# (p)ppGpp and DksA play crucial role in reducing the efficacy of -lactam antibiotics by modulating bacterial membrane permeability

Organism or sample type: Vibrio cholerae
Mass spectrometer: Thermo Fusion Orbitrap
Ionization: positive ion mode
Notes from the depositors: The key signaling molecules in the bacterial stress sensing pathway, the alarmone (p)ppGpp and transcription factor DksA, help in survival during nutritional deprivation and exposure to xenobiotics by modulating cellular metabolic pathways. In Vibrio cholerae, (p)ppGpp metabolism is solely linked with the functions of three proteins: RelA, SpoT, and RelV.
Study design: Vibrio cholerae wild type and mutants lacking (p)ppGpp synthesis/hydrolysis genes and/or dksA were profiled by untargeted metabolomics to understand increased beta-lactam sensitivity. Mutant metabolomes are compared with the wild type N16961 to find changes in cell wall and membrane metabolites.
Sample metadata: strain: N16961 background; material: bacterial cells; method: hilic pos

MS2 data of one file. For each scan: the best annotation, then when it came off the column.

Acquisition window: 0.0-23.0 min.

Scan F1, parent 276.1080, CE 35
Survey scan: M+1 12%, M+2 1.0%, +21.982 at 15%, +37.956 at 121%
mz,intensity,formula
138.056,100,C7H8NO2+ (C4H10O5 lost)
144.066,20,C6H10NO3+ (C5H8O4 lost)
96.045,17,C5H6NO+ (C6H12O6 lost)
126.055,16,C6H8NO2+ (C5H10O5 lost)
168.066,13,C8H10NO3+ (C3H8O4 lost)
98.061,9,C5H8NO+ (C6H10O6 lost)
84.045,8,C4H6NO+ (C7H12O6 lost)
186.077,8,C8H12NO4+ (C3H6O3 lost)
109.029,5,C6H5O2+ (C5H13NO5 lost)
97.029,4,C5H5O2+ (C6H13NO5 lost)
Identity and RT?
The ion is C11H18NO7+. Likely class: Organooxygen compounds. Confidence 1.00. RT = 2.9 min

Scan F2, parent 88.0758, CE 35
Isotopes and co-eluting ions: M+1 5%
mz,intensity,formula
60.045,100,C2H6NO+ (C2H4 lost)
88.076,43,C4H10NO+ (precursor)
70.065,11,C4H8N+ (H2O lost)
55.059,9,
Annotation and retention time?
The ion is C4H10NO+. May be an in-source fragment. Confidence 1.00. RT = 2.4 min

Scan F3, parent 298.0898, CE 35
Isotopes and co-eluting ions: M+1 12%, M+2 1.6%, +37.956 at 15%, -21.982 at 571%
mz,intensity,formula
298.091,100,C11H17NNaO7+ (precursor)
226.069,31,C8H13NNaO5+ (C3H4O2 lost)
208.059,8,C8H11NNaO4+ (C3H6O3 lost)
137.046,7,
136.062,5,C4H10NO4+ (C7H7NaO3 lost)
113.021,3,C3H6NaO3+ (C8H11NO4 lost)
167.159,3,
122.919,2,
79.965,2,
What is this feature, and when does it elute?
Likely formula C11H17NO7 ([M+Na]+, ion C11H17NNaO7+). Confidence 0.95. RT = 2.8 min.
Possible structures for C11H17NO7 [M+Na]+ (probability): 48% CC(O)=NC1C2OCC(O2)C(O)C1OC(C)C(=O)O; 8% CC(=O)NC1C2COC(O2)C(O)C1OC(C)C(=O)O; 44% none of these

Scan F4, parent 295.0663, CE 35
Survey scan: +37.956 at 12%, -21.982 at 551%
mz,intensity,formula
159.028,100,C5H4N4NaO+ (C5H4N4O lost)
173.893,8,
142.063,6,
207.202,6,
126.095,6,
Annotation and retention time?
The ion is C10H8N8NaO2+. Another ion of the same compound would help confirm this. Confidence 0.96. RT = 2.6 min

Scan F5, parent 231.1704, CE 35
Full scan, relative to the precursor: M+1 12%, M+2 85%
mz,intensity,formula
72.081,100,C4H10N+ (C7H13NO3 lost)
86.097,21,C5H12N+ (C6H11NO3 lost)
55.055,12,C4H7+ (C7H16N2O3 lost)
What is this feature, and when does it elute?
Likely formula C11H22N2O3 ([M+H]+, ion C11H23N2O3+). Likely class: Carboxylic acids and derivatives. Confidence 1.00. RT = 2.3 min.
Possible structures for C11H22N2O3 [M+H]+ (probability): 8% Valylleucine, CC(C)CC(NC(=O)C(N)C(C)C)C(=O)O; 5% ValylIsoleucine, CCC(C)C(NC(=O)C(N)C(C)C)C(=O)O; 87% none of these

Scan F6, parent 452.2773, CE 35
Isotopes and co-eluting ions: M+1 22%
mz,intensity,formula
311.259,100,C19H35O3+ (C2H8NO4P lost)
69.070,9,C5H9+
81.070,8,C6H9+
83.086,7,C6H11+
62.060,5,C2H8NO+
97.102,5,C7H13+
67.054,4,C5H7+
95.086,4,C7H11+
121.101,4,C9H13+
Identity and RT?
lysophosphatidylethanolamine; LPE 16:1; C21H42NO7P; [M+H]+. RT = 2.0 min

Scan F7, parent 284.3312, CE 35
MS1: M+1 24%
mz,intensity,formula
284.332,100,C19H42N+ (precursor)
60.081,15,C3H10N+
57.070,5,C4H9+
136.062,2,
112.896,2,
174.799,1,
132.155,1,
58.019,1,
58.947,1,
75.994,1,
Identity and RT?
The ion is C19H42N+. Likely class: Organonitrogen compounds. Confidence 0.99. RT = 2.7 min

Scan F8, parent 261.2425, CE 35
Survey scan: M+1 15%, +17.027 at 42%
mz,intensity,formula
59.049,100,C3H7O+
112.896,85,
57.070,44,C4H9+
103.076,32,C5H11O2+ (C10H22O lost)
71.086,32,C5H11+ (C10H22O3 lost)
85.101,21,C6H13+ (C9H20O3 lost)
247.238,5,
52.909,5,
62.891,5,
132.031,5,
107.979,5,
Which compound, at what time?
Likely formula C15H32O3 ([M+H]+, ion C15H33O3+). Confidence 0.96. RT = 2.8 min.
Possible structures for C15H32O3 [M+H]+ (probability): 45% 1-[2-(2-methoxyethoxy)ethoxy]decane, CCCCCCCCCCOCCOCCOC; 55% none of these

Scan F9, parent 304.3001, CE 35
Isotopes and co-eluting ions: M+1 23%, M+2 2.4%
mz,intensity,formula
304.301,100,C21H38N+ (precursor)
91.055,82,C7H7+
212.238,24,C14H30N+ (C7H8 lost)
58.065,21,C3H8N+
What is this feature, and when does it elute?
[M]+ of C21H38N: Benzododecinium, CCCCCCCCCCCC[N+](C)(C)Cc1ccccc1, or an isomer much like it. Likely class: Benzene and substituted derivatives. Confidence 0.97. RT = 2.6 min.
Possible structures for C21H38N [M]+ (probability): 97% Benzododecinium, CCCCCCCCCCCC[N+](C)(C)Cc1ccccc1; 3% none of these

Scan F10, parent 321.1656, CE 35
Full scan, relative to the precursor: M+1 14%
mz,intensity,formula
138.055,100,C7H8NO2+ (C6H17NO5 lost)
276.109,37,C11H18NO7+ (C2H7N lost)
186.077,30,C8H12NO4+ (C5H13NO3 lost)
168.066,22,C8H10NO3+ (C5H15NO4 lost)
144.066,19,C6H10NO3+ (C7H15NO4 lost)
126.055,13,C6H8NO2+ (C7H17NO5 lost)
112.896,12,
98.060,6,C5H8NO+
96.045,6,C5H6NO+
84.045,5,C4H6NO+
109.029,4,C6H5O2+
Annotation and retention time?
The ion is C13H25N2O7+. Likely class: Organooxygen compounds. Confidence 1.00. RT = 2.9 min

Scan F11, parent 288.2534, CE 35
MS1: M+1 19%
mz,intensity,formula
288.254,100,C16H34NO3+ (precursor)
270.244,33,C16H32NO2+ (H2O lost)
88.076,15,C4H10NO+
70.066,8,C4H8N+
102.092,7,C5H12NO+ (C11H22O2 lost)
226.254,5,C15H32N+ (CH2O3 lost)
106.086,5,C4H12NO2+ (C12H22O lost)
57.070,3,C4H9+
71.086,3,C5H11+
72.081,2,C4H10N+
55.055,2,C4H7+
226.218,2,C14H28NO+ (C2H6O2 lost)
58.065,2,C3H8N+
71.049,2,C4H7O+
67.055,2,C5H7+
57.034,2,C3H5O+
53.947,2,
188.780,1,
69.033,1,C4H5O+
79.087,1,
Identity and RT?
The ion is C16H34NO3+. Confidence 1.00. RT = 2.2 min

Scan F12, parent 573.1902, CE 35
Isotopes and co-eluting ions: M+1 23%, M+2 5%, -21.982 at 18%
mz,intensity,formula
298.091,100,C11H17NNaO7+
226.069,11,C8H13NNaO5+
208.059,4,C8H11NNaO4+
Identity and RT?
Likely formula C11H17NO7 ([2M+Na]+, ion C22H34N2NaO14+). Another ion of the same compound would help confirm this. Confidence 0.91. RT = 2.9 min

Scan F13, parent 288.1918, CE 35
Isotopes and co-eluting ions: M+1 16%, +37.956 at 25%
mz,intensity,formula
72.081,100,C4H10N+
171.150,37,C9H19N2O+ (C4H7NO3 lost)
112.896,15,
199.145,15,C10H19N2O2+ (C3H7NO2 lost)
189.124,8,C8H17N2O3+ (C5H9NO lost)
Which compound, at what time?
Likely formula C13H25N3O4 ([M+H]+, ion C13H26N3O4+). Confidence 0.97. RT = 2.8 min.
Possible structures for C13H25N3O4 [M+H]+ (probability): 27% Val-Val-Ala, CC(NC(=O)C(NC(=O)C(N)C(C)C)C(C)C)C(=O)O; 7% Val-Ala-Val, CC(NC(=O)C(N)C(C)C)C(=O)NC(C(=O)O)C(C)C; 66% none of these

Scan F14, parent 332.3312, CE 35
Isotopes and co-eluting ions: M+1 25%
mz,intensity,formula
332.332,100,C23H42N+ (precursor)
91.055,71,C7H7+
240.269,24,C16H34N+ (C7H8 lost)
58.065,23,C3H8N+
Annotation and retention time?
[M]+ of C23H42N: Benzyl-dimethyl-tetradecylammonium, CCCCCCCCCCCCCC[N+](C)(C)Cc1ccccc1, or an isomer much like it. Likely class: Benzene and substituted derivatives. Confidence 0.97. RT = 2.4 min.
Possible structures for C23H42N [M]+ (probability): 97% Benzyl-dimethyl-tetradecylammonium, CCCCCCCCCCCCCC[N+](C)(C)Cc1ccccc1; 3% none of these

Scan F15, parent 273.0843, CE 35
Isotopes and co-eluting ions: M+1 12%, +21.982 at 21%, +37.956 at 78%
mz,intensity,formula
137.046,100,C5H5N4O+ (C5H4N4O lost)
Which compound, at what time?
The ion is C10H9N8O2+. Likely class: Imidazopyrimidines. Confidence 0.98. RT = 2.5 min

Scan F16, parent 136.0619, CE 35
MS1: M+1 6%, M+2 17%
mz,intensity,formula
136.062,100,C5H6N5+ (precursor)
119.036,23,C5H3N4+ (NH3 lost)
92.025,4,C4H2N3+ (CH4N2 lost)
94.040,4,C4H4N3+ (CH2N2 lost)
67.029,3,C3H3N2+ (C2H3N3 lost)
113.078,1,
81.903,1,
Identity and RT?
The ion is C5H6N5+. Confidence 1.00. RT = 2.5 min

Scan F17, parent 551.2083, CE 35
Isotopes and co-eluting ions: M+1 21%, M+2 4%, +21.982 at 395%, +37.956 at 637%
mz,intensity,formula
138.055,100,C7H8NO2+
276.109,86,C11H18NO7+
186.076,38,C8H12NO4+
168.066,33,C8H10NO3+
144.066,20,C6H10NO3+
126.056,15,C6H8NO2+
98.061,5,C5H8NO+
Which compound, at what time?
The ion is C22H35N2O14+. Confidence 0.94. RT = 2.9 min

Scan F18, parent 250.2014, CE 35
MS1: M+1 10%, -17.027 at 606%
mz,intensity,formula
57.034,100,C3H5O+ (C9H23NO3 lost)
59.049,34,C3H7O+ (C9H21NO3 lost)
157.123,11,C9H17O2+ (C3H11NO2 lost)
137.046,10,
99.081,8,C6H11O+ (C6H17NO3 lost)
115.076,6,C6H11O2+ (C6H17NO2 lost)
114.066,6,
233.174,5,
83.999,4,
81.886,4,
Identity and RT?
Ion formula probably C12H28NO4+. Likely class: Organooxygen compounds. Confidence 0.82. RT = 2.8 min

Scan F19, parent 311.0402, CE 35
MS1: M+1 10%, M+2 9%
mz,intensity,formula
175.002,100,C5H4KN4O+ (C5H4N4O lost)
What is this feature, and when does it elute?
The ion is C10H8KN8O2+. Another ion of the same compound would help confirm this. Confidence 0.95. RT = 2.5 min
